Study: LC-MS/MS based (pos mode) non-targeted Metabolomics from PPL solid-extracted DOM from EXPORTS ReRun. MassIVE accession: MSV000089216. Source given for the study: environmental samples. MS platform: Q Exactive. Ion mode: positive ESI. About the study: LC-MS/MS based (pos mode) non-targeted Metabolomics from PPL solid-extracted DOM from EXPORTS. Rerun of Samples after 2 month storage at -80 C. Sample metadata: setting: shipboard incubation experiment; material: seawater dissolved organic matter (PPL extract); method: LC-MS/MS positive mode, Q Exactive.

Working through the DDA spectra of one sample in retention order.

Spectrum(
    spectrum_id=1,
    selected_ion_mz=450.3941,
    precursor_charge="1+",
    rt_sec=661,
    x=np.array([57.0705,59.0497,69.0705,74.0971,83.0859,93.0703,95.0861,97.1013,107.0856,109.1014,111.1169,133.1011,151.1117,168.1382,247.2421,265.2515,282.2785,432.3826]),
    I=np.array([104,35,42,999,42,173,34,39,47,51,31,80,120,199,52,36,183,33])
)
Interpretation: Ion formula probably C28H52NO3+. Estimated probability 0.84.
Peak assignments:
57.0705 = C4H9+
69.0705 = C5H9+
74.0971 = C4H12N+
83.0859 = C6H11+
93.0703 = C7H9+
107.0856 = C8H11+
109.1014 = C8H13+
133.1011 = C10H13+
151.1117 = C10H15O+
168.1382 = C10H18NO+
247.2421 = C18H31+

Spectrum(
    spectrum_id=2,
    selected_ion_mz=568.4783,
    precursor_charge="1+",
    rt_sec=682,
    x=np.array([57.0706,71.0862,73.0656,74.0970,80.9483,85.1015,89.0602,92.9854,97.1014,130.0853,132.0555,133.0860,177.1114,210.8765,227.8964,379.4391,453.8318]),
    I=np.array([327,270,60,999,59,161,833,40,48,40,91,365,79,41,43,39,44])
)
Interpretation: Composition C30H66NO8+; not identified further. Estimated probability 0.96.
Peak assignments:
57.0706 = C4H9+
71.0862 = C5H11+
73.0656 = C4H9O+
85.1015 = C6H13+
97.1014 = C7H13+

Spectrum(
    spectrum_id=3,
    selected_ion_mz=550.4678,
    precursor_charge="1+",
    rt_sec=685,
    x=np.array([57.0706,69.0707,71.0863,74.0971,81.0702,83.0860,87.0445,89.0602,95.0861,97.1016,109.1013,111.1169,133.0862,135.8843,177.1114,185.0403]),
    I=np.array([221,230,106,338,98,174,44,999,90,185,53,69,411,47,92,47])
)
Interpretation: Composition C30H64NO7+; not identified further. Class: Organooxygen compounds. Estimated probability 0.95.
Peak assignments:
57.0706 = C4H9+
69.0707 = C5H9+
71.0863 = C5H11+
81.0702 = C6H9+
83.0860 = C6H11+
87.0445 = C4H7O2+
95.0861 = C7H11+
97.1016 = C7H13+
109.1013 = C8H13+
111.1169 = C8H15+

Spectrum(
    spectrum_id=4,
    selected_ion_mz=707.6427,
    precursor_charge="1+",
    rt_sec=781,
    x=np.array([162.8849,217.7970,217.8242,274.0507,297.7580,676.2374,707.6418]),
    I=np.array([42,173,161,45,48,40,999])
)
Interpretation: No annotation.

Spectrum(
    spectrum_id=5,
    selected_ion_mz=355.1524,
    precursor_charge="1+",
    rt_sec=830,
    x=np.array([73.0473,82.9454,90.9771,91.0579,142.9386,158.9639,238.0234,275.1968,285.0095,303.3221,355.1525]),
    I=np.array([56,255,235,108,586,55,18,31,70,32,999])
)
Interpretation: No annotation.

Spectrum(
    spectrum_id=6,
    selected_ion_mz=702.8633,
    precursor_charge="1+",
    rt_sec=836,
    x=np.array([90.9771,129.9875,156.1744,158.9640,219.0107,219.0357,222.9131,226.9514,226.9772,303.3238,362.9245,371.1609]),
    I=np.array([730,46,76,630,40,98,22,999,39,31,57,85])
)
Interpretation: No confident match or formula.

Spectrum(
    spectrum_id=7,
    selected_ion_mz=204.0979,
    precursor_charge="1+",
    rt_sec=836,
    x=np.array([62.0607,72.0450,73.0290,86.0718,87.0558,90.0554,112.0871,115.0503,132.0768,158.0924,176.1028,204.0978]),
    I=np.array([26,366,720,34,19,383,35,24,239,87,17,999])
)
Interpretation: Ion formula probably C7H14N3O4+. Estimated probability 0.82.
Peak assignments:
72.0450 = C3H6NO+ loss of C4H8N2O3
73.0290 = C3H5O2+ loss of C4H9N3O2
86.0718 = C3H8N3+ loss of C4H6O4
90.0554 = C3H8NO2+ loss of C4H6N2O2
112.0871 = C5H10N3+ loss of C2H4O4
132.0768 = C4H10N3O2+ loss of C3H4O2
158.0924 = C6H12N3O2+ loss of CH2O2
204.0978 = C7H14N3O4+ precursor

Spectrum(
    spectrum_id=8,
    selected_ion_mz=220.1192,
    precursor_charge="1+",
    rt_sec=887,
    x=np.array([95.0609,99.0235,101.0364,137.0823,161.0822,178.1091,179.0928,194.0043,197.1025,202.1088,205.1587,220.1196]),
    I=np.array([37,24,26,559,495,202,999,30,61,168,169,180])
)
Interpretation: Ion formula probably C10H14N5O+. Estimated probability 0.64.
Peak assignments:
137.0823 = C6H9N4+ loss of C4H5NO
161.0822 = C8H9N4+ loss of C2H5NO
178.1091 = C8H12N5+ loss of C2H2O
179.0928 = C8H11N4O+ loss of C2H3N
202.1088 = C10H12N5+ loss of H2O
220.1196 = C10H14N5O+ precursor
